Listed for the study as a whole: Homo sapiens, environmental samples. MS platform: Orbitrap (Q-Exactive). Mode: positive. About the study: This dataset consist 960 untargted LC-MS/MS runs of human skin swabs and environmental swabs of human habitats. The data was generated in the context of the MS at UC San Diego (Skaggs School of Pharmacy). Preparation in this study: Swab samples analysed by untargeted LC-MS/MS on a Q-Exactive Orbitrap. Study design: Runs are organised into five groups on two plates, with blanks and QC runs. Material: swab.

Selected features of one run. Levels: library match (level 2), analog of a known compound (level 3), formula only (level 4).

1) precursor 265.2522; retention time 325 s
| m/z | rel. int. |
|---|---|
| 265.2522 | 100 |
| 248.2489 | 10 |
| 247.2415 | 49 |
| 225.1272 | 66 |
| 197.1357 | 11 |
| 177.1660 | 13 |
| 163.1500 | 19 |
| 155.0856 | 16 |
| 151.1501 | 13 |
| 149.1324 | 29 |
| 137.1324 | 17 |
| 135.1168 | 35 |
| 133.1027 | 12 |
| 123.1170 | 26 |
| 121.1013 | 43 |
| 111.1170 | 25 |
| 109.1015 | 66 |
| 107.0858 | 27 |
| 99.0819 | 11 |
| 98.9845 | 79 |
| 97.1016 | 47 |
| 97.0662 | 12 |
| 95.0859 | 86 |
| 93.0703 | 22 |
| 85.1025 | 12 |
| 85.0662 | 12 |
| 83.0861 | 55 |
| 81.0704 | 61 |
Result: The ion is C18H33O+.
Peak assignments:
  m/z 265.2522 C18H33O+ (precursor)
  m/z 247.2415 C18H31+ loss of H2O
  m/z 149.1324 C11H17+ loss of C7H16O
  m/z 137.1324 C10H17+ loss of C8H16O
  m/z 135.1168 C10H15+ loss of C8H18O
  m/z 123.1170 C9H15+ loss of C9H18O
  m/z 121.1013 C9H13+ loss of C9H20O
  m/z 111.1170 C8H15+ loss of C10H18O
  m/z 109.1015 C8H13+ loss of C10H20O
  m/z 107.0858 C8H11+ loss of C10H22O
  m/z 97.1016 C7H13+ loss of C11H20O
  m/z 95.0859 C7H11+ loss of C11H22O
  m/z 93.0703 C7H9+ loss of C11H24O
  m/z 83.0861 C6H11+ loss of C12H22O
  m/z 81.0704 C6H9+ loss of C12H24O

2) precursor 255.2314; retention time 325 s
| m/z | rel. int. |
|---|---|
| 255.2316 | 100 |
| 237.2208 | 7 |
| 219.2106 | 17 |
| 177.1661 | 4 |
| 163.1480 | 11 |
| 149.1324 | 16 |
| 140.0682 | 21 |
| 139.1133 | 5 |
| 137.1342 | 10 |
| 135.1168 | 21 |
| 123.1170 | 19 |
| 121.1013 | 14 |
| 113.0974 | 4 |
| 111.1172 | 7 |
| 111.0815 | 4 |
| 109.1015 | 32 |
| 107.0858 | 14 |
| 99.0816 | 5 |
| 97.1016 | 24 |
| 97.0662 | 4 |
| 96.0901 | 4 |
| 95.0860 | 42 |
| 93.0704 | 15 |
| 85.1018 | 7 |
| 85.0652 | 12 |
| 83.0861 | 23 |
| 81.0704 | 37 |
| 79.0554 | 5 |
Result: The ion is C16H31O2+.
Peak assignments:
  m/z 255.2316 C16H31O2+ (precursor)
  m/z 237.2208 C16H29O+ loss of H2O
  m/z 219.2106 C16H27+ loss of 2 H2O
  m/z 135.1168 C10H15+ loss of C6H16O2
  m/z 123.1170 C9H15+ loss of C7H16O2
  m/z 121.1013 C9H13+ loss of C7H18O2
  m/z 111.1172 C8H15+ loss of C8H16O2
  m/z 111.0815 C7H11O+ loss of C9H20O
  m/z 109.1015 C8H13+ loss of C8H18O2
  m/z 107.0858 C8H11+ loss of C8H20O2
  m/z 99.0816 C6H11O+ loss of C10H20O
  m/z 97.1016 C7H13+ loss of C9H18O2
  m/z 95.0860 C7H11+ loss of C9H20O2
  m/z 93.0704 C7H9+ loss of C9H22O2
  m/z 85.1018 C6H13+ loss of C10H18O2
  m/z 85.0652 C5H9O+ loss of C11H22O
  m/z 83.0861 C6H11+ loss of C10H20O2
  m/z 81.0704 C6H9+ loss of C10H22O2

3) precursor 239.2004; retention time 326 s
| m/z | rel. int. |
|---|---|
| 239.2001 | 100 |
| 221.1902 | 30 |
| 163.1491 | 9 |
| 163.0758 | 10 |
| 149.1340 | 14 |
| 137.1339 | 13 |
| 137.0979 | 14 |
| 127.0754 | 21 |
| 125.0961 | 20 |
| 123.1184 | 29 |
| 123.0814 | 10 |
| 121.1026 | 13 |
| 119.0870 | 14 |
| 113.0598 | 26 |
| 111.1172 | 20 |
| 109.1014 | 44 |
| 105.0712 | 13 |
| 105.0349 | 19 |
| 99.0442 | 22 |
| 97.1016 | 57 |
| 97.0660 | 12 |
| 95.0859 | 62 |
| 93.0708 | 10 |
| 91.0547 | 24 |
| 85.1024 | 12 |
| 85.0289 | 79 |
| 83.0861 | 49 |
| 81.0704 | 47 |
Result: The ion is C15H27O2+.
Peak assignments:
  m/z 239.2001 C15H27O2+ (precursor)
  m/z 221.1902 C15H25O+ loss of H2O
  m/z 163.1491 C12H19+ loss of C3H8O2
  m/z 127.0754 C7H11O2+ loss of C8H16
  m/z 125.0961 C8H13O+ loss of C7H14O
  m/z 123.0814 C8H11O+ loss of C7H16O
  m/z 113.0598 C6H9O2+ loss of C9H18
  m/z 111.1172 C8H15+ loss of C7H12O2
  m/z 109.1014 C8H13+ loss of C7H14O2
  m/z 99.0442 C5H7O2+ loss of C10H20
  m/z 97.1016 C7H13+ loss of C8H14O2
  m/z 97.0660 C6H9O+ loss of C9H18O
  m/z 95.0859 C7H11+ loss of C8H16O2
  m/z 93.0708 C7H9+ loss of C8H18O2
  m/z 91.0547 C7H7+ loss of C8H20O2
  m/z 85.0289 C4H5O2+ loss of C11H22
  m/z 83.0861 C6H11+ loss of C9H16O2
  m/z 81.0704 C6H9+ loss of C9H18O2

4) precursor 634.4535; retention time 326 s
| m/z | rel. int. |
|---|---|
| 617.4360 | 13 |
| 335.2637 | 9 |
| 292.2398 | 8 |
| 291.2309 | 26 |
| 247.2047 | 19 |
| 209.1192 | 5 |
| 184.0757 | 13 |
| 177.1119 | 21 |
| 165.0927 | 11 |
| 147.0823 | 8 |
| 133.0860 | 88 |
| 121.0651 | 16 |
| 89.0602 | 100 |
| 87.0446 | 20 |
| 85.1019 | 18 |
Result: [M+NH4]+ of C33H60O10. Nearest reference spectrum Nonoxynol-9, CCCCCCCCCc1ccc(OCCOCCOCCOCCOCCOCCOCCOCCOCCO)cc1; the fit is partial, so an isomer is as likely.
Peak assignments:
  m/z 177.1119 C8H17O4+
  m/z 133.0860 C6H13O3+
  m/z 121.0651 C8H9O+
  m/z 89.0602 C4H9O2+
  m/z 87.0446 C4H7O2+
  m/z 85.1019 C6H13+

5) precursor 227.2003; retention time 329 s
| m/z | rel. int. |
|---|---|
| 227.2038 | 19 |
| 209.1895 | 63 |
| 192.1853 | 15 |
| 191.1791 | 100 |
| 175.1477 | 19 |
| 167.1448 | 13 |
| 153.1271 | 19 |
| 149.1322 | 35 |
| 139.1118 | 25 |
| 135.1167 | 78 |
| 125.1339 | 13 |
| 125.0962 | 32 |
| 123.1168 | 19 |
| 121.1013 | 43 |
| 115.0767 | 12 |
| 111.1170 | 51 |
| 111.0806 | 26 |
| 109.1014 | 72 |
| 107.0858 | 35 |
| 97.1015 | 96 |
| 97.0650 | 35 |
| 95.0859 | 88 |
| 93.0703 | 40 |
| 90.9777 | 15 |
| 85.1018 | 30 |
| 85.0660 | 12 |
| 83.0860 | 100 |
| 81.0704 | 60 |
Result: Likely formula C14H26O2 ([M+H]+, ion C14H27O2+).
Peak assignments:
  m/z 227.2038 C14H27O2+ (precursor)
  m/z 209.1895 C14H25O+ loss of H2O
  m/z 191.1791 C14H23+ loss of 2 H2O
  m/z 175.1477 C13H19+ loss of CH8O2
  m/z 153.1271 C10H17O+ loss of C4H10O
  m/z 149.1322 C11H17+ loss of C3H10O2
  m/z 139.1118 C9H15O+ loss of C5H12O
  m/z 125.0962 C8H13O+ loss of C6H14O
  m/z 123.1168 C9H15+ loss of C5H12O2
  m/z 121.1013 C9H13+ loss of C5H14O2
  m/z 111.1170 C8H15+ loss of C6H12O2
  m/z 111.0806 C7H11O+ loss of C7H16O
  m/z 109.1014 C8H13+ loss of C6H14O2
  m/z 107.0858 C8H11+ loss of C6H16O2
  m/z 97.1015 C7H13+ loss of C7H14O2
  m/z 97.0650 C6H9O+ loss of C8H18O
  m/z 95.0859 C7H11+ loss of C7H16O2
  m/z 93.0703 C7H9+ loss of C7H18O2
  m/z 85.1018 C6H13+ loss of C8H14O2
  m/z 83.0860 C6H11+ loss of C8H16O2
  m/z 81.0704 C6H9+ loss of C8H18O2
Chance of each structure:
  delta-Tetradecalactone, CCCCCCCCCC1CCCC(=O)O1 as [M+H]+, p=0.25
  gamma-Tetradecalactone, CCCCCCCCCCC1CCC(=O)O1 as [M+H]+, p=0.07
  hydroxytetradecanoate, CCCCCCCCCCCC(O)CC(=O)O as [M+H-H2O]+, p=0.06
  none of these, p=0.62
